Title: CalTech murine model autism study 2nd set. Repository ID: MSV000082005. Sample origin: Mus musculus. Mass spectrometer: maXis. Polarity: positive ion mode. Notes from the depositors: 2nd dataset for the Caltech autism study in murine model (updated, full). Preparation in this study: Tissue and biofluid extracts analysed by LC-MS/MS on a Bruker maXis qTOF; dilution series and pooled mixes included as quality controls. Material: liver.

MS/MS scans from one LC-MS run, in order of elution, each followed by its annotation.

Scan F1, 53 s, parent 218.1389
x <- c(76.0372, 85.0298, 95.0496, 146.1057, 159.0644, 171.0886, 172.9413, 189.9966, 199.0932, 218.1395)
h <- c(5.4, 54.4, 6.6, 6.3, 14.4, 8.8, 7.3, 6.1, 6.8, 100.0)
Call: Composition C10H20NO4+; not identified further. Estimated probability 0.98.
Peak assignments: 85.0298 = C4H5O2+ (C6H15NO2 lost); 95.0496 = C6H7O+ (C4H13NO3 lost); 218.1395 = C10H20NO4+ precursor

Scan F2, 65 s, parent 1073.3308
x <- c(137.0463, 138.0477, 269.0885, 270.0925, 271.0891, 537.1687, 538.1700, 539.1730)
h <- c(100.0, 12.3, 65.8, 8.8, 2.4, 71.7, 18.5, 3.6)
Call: No annotation.

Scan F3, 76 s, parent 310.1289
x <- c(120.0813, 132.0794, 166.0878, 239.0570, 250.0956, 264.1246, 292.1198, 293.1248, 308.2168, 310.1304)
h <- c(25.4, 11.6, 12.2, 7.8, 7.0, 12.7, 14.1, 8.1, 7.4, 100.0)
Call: Composition C15H20NO6+; not identified further. Estimated probability 0.90.
Peak assignments: 120.0813 = C8H10N+ (C7H10O6 lost); 166.0878 = C9H12NO2+ (C6H8O4 lost); 239.0570 = C11H11O6+ (C4H9N lost); 264.1246 = C14H18NO4+ (CH2O2 lost); 292.1198 = C15H18NO5+ (H2O lost); 293.1248 = C15H19NO5+•; 310.1304 = C15H20NO6+ precursor

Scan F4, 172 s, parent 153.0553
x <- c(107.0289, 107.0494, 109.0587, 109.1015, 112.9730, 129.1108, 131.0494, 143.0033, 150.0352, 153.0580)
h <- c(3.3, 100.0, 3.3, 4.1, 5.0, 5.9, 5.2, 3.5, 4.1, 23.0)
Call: C8H9O3+; most likely C8H8O3 as [M+H]+. No structure assigned. Estimated probability 0.95.
Peak assignments: 107.0494 = C7H7O+ (CH2O2 lost)
Structure candidates for C8H8O3 [M+H]+, most likely first: Mandelic acid, O=C(O)C(O)c1ccccc1 0.35; other 0.65

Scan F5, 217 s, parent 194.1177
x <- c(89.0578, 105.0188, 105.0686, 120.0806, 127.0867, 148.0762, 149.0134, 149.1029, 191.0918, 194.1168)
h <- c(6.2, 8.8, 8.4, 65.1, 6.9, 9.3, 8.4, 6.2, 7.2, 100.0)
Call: C11H16NO2+; most likely C11H15NO2 as [M+H]+. No structure assigned. Estimated probability 0.98.
Peak assignments: 120.0806 = C8H10N+ (C3H6O2 lost); 148.0762 = C9H10NO+ (C2H6O lost); 194.1168 = C11H16NO2+ precursor

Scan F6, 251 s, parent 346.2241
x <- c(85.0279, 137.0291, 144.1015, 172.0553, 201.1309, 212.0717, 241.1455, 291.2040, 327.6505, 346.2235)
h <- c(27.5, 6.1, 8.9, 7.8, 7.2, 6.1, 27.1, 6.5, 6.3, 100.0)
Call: CAR 10:1;O2, C17H31NO6, [M+H]+; acylcarnitine by its class-specific fragments.
Peak assignments: 85.0279 = C4H5O2+; 144.1015 = C7H14NO2+; 241.1455 = C13H21O4+ (C4H11NO2 lost); 346.2235 = C17H32NO6+ precursor

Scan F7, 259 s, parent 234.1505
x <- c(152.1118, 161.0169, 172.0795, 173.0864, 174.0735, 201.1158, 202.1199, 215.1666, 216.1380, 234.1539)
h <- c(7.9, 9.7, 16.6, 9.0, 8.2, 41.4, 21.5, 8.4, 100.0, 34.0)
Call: Composition C14H20NO2+; not identified further. Estimated probability 0.93.
Peak assignments: 201.1158 = C13H15NO+•; 216.1380 = C14H18NO+ (H2O lost)

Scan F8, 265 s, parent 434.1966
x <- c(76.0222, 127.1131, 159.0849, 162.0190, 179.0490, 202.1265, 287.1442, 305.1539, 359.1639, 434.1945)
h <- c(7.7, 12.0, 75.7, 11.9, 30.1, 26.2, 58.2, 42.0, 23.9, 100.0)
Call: C18H32N3O7S+; most likely C18H31N3O7S as [M+H]+. No structure assigned. Estimated probability 0.94.
Peak assignments: 76.0222 = C2H6NS+; 127.1131 = C8H15O+; 159.0849 = C8H15OS+; 202.1265 = C10H20NOS+; 287.1442 = C13H23N2O3S+ (C5H9NO4 lost); 305.1539 = C13H25N2O4S+ (C5H7NO3 lost); 359.1639 = C16H27N2O5S+ (C2H5NO2 lost); 434.1945 = C18H32N3O7S+ precursor
Structure candidates for C18H31N3O7S [M+H]+, most likely first: CCCCCC(=O)CCSCC(NC(=O)CCC(N)C(=O)O)C(=O)NCC(=O)O (in silico) 0.19; other 0.81

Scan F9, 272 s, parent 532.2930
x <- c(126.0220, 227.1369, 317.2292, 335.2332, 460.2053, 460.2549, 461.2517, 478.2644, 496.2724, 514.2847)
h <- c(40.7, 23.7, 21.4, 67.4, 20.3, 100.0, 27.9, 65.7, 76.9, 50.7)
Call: C26H46NO8S+; most likely C26H45NO8S as [M+H]+. No structure assigned. Estimated probability 0.97.
Peak assignments: 126.0220 = C2H8NO3S+; 460.2549 = C26H38NO4S+ (H8O4 lost); 478.2644 = C26H40NO5S+ (3 H2O lost); 496.2724 = C26H42NO6S+ (2 H2O lost); 514.2847 = C26H44NO7S+ (H2O lost)

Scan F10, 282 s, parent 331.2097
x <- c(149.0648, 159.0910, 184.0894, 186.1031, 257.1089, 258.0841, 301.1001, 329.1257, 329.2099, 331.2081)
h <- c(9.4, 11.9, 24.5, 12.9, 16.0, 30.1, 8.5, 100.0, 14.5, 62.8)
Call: Unassigned.

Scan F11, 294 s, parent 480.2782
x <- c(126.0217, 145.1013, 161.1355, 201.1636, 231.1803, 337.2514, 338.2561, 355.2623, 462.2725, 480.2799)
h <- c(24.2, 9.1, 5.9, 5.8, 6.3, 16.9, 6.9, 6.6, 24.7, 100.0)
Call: Composition C26H42NO5S+; not identified further. May be an in-source fragment. Estimated probability 0.99.
Peak assignments: 126.0217 = C2H8NO3S+; 145.1013 = C11H13+; 161.1355 = C9H21S+; 201.1636 = C15H21+; 337.2514 = C24H33O+ (C2H9NO4S lost); 355.2623 = C24H35O2+ (C2H7NO3S lost); 462.2725 = C26H40NO4S+ (H2O lost); 480.2799 = C26H42NO5S+ precursor

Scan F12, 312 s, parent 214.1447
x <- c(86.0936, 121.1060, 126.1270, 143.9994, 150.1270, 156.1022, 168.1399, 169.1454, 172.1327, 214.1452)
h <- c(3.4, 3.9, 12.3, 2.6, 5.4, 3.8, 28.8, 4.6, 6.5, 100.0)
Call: C11H20NO3+; most likely C11H19NO3 as [M+H]+. No structure assigned. Estimated probability 0.93.
Peak assignments: 126.1270 = C8H16N+ (C3H4O3 lost); 150.1270 = C10H16N+ (CH2O2 + H2O lost); 156.1022 = C8H14NO2+ (C3H6O lost); 168.1399 = C10H18NO+ (CH2O2 lost); 172.1327 = C9H18NO2+ (C2H2O lost); 214.1452 = C11H20NO3+ precursor
Structure candidates for C11H19NO3 [M+H]+, most likely first: 4-methyl-2-[[(Z)-4-oxopent-2-en-2-yl]amino]pentanoic acid, CC(=O)C=C(C)NC(CC(C)C)C(=O)O 0.15; CCC(C)C(NC(C)=CC(C)=O)C(=O)O (in silico) 0.03; other 0.82

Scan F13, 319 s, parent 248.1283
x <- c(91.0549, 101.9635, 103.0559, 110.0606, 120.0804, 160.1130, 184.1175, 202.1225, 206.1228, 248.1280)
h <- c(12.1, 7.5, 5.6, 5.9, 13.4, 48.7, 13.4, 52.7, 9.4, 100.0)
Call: C14H18NO3+; most likely C14H17NO3 as [M+H]+. No structure assigned. Estimated probability 0.93.
Peak assignments: 91.0549 = C7H7+ (C7H11NO3 lost); 110.0606 = C6H8NO+ (C8H10O2 lost); 120.0804 = C8H10N+ (C6H8O3 lost); 160.1130 = C11H14N+ (C3H4O3 lost); 202.1225 = C13H16NO+ (CH2O2 lost); 248.1280 = C14H18NO3+ precursor
Structure candidates for C14H17NO3 [M+H]+, most likely first: 2-(4-oxopent-2-en-2-ylamino)-3-phenylpropanoic acid, CC(=O)C=C(C)NC(Cc1ccccc1)C(=O)O 0.24; other 0.76

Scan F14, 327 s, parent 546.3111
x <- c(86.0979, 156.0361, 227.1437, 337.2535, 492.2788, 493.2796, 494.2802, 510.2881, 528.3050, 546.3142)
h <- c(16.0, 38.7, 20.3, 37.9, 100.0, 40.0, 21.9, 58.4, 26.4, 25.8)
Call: C27H48NO8S+; most likely C27H47NO8S as [M+H]+. No structure assigned. Estimated probability 0.96.
Peak assignments: 86.0979 = C5H12N+; 227.1437 = C16H19O+; 337.2535 = C24H33O+; 492.2788 = C27H42NO5S+ (3 H2O lost); 494.2802 = C23H44NO8S+ (C4H4 lost); 510.2881 = C27H44NO6S+ (2 H2O lost); 546.3142 = C27H48NO8S+ precursor
Structure candidates for C27H47NO8S [M+H]+, most likely first: CC(CCC(=O)NC(CO)CS(=O)(=O)O)C1CCC2C3C(O)CC4CC(O)CCC4(C)C3CC(O)C12C 0.44; CC(CCC(=O)NCC(O)CS(=O)(=O)O)C1CCC2C3C(O)CC4CC(O)CCC4(C)C3CC(O)C12C (in silico) 0.07; other 0.49

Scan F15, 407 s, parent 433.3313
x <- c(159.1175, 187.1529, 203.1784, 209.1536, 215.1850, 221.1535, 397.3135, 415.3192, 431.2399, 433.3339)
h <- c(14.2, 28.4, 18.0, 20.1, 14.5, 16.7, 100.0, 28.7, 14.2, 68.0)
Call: Composition C27H45O4+; not identified further. Estimated probability 0.99.
Peak assignments: 159.1175 = C12H15+; 209.1536 = C13H21O2+; 221.1535 = C14H21O2+; 397.3135 = C27H41O2+ (2 H2O lost); 415.3192 = C27H43O3+ (H2O lost); 433.3339 = C27H45O4+ precursor

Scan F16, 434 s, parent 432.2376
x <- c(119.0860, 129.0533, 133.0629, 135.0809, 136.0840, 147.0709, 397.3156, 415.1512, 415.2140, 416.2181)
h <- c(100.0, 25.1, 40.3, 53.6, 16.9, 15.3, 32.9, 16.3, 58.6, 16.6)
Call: Composition C24H34NO6+; not identified further. Estimated probability 0.91.
Peak assignments: 119.0860 = C9H11+; 135.0809 = C9H11O+; 415.2140 = C24H31O6+ (NH3 lost)

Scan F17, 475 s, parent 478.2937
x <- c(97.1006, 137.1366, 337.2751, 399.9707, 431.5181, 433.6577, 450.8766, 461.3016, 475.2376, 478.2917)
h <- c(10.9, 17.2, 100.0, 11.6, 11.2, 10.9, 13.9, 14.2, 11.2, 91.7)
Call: Lipid: LPE 18:2 (C23H44NO7P, [M+H]+). The chain is known only by its carbons and double bonds.
Peak assignments: 97.1006 = C7H13+; 337.2751 = C21H37O3+ (C2H8NO4P lost); 478.2917 = C23H45NO7P+ precursor

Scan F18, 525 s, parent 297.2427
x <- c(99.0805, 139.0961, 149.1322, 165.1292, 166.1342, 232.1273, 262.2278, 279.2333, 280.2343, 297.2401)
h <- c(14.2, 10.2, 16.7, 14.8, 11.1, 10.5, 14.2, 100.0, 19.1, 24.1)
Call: C18H33O3+; most likely C18H32O3 as [M+H]+. No structure assigned. Estimated probability 0.90.
Peak assignments: 99.0805 = C6H11O+ (C12H22O2 lost); 149.1322 = C11H17+ (C7H16O3 lost); 165.1292 = C11H17O+ (C7H16O2 lost); 279.2333 = C18H31O2+ (H2O lost); 297.2401 = C18H33O3+ precursor

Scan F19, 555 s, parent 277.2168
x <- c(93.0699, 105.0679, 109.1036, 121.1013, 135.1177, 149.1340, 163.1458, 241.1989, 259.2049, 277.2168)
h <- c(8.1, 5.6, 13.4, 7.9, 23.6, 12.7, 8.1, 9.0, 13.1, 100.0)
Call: Composition C18H29O2+; not identified further. Estimated probability 1.00.
Peak assignments: 93.0699 = C7H9+ (C11H20O2 lost); 121.1013 = C9H13+ (C9H16O2 lost); 135.1177 = C10H15+ (C8H14O2 lost); 149.1340 = C11H17+ (C7H12O2 lost); 259.2049 = C18H27O+ (H2O lost); 277.2168 = C18H29O2+ precursor

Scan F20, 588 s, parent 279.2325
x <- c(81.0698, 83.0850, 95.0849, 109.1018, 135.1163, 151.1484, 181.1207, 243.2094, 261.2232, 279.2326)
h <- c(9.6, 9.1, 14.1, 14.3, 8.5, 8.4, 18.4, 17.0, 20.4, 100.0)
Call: Composition C18H31O2+; not identified further. Estimated probability 1.00.
Peak assignments: 81.0698 = C6H9+ (C12H22O2 lost); 83.0850 = C6H11+ (C12H20O2 lost); 95.0849 = C7H11+ (C11H20O2 lost); 109.1018 = C8H13+ (C10H18O2 lost); 135.1163 = C10H15+ (C8H16O2 lost); 151.1484 = C11H19+ (C7H12O2 lost); 261.2232 = C18H29O+ (H2O lost); 279.2326 = C18H31O2+ precursor

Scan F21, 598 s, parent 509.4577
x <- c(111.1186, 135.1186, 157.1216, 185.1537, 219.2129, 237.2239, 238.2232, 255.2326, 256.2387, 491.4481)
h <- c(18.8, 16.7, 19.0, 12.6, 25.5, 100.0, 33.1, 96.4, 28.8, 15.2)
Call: Composition C32H61O4+; not identified further. Estimated probability 1.00.
Peak assignments: 157.1216 = C9H17O2+; 185.1537 = C11H21O2+; 219.2129 = C16H27+; 237.2239 = C16H29O+; 255.2326 = C16H31O2+; 491.4481 = C32H59O3+ (H2O lost)

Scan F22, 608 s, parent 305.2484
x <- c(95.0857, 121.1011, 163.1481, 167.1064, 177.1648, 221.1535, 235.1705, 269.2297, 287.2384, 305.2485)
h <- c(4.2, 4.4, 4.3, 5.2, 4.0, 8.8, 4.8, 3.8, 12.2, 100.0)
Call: Lipid FA 20:4 (C20H32O2, [M+H]+), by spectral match.
Peak assignments: 95.0857 = C7H11+; 121.1011 = C9H13+ (C11H20O2 lost); 163.1481 = C12H19+ (C8H14O2 lost); 167.1064 = C10H15O2+ (C10H18 lost); 177.1648 = C13H21+ (C7H12O2 lost); 221.1535 = C14H21O2+ (C6H12 lost); 235.1705 = C15H23O2+ (C5H10 lost); 287.2384 = C20H31O+ (H2O lost); 305.2485 = C20H33O2+ precursor

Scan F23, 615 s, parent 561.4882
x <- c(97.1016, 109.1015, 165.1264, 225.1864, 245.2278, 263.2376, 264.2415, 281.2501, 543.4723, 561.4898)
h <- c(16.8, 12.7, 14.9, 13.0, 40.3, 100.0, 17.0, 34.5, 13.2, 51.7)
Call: Composition C36H65O4+; not identified further. Estimated probability 1.00.
Peak assignments: 97.1016 = C7H13+; 109.1015 = C8H13+; 225.1864 = C14H25O2+; 245.2278 = C18H29+; 263.2376 = C18H31O+; 281.2501 = C18H33O2+; 561.4898 = C36H65O4+ precursor

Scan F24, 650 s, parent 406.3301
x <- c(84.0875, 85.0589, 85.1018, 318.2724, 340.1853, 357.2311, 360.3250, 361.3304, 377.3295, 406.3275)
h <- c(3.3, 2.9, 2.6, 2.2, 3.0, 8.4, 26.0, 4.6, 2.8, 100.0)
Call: Composition C23H45NNaO3+; not identified further. Another ion of the same compound would help confirm this. Estimated probability 0.96.
Peak assignments: 85.1018 = C6H13+; 360.3250 = C22H43NNaO+ (CH2O2 lost); 406.3275 = C23H45NNaO3+ precursor

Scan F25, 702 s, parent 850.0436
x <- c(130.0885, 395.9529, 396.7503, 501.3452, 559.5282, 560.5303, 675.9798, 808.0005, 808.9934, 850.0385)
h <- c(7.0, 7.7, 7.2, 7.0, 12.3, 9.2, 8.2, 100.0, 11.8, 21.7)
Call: Unknown.

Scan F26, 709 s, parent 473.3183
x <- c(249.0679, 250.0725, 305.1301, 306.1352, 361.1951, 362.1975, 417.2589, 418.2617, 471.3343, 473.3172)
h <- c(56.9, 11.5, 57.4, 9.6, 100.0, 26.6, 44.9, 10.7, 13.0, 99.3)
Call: C29H46O3P+; most likely C29H45O3P as [M+H]+. No structure assigned. Likely class: Benzene and substituted derivatives. Estimated probability 0.91.
Peak assignments: 249.0679 = C13H14O3P+; 305.1301 = C17H22O3P+ (C12H24 lost); 361.1951 = C21H30O3P+ (C8H16 lost); 417.2589 = C25H38O3P+ (C4H8 lost); 473.3172 = C29H46O3P+ precursor
Structure candidates for C29H45O3P [M+H]+, most likely first: CC(C)(C)c1ccc(OP(C)(=O)Oc2ccc(C(C)(C)C)cc2C(C)(C)C)c(C(C)(C)C)c1 0.25; bis(2,4-ditert-butylphenyl) methyl phosphite, COP(Oc1ccc(C(C)(C)C)cc1C(C)(C)C)Oc1ccc(C(C)(C)C)cc1C(C)(C)C 0.14; Cc1cc(C(C)(C)C)c(OP(O)Oc2ccc(C(C)(C)C)cc2C(C)(C)C)c(C(C)(C)C)c1 0.11; other 0.50
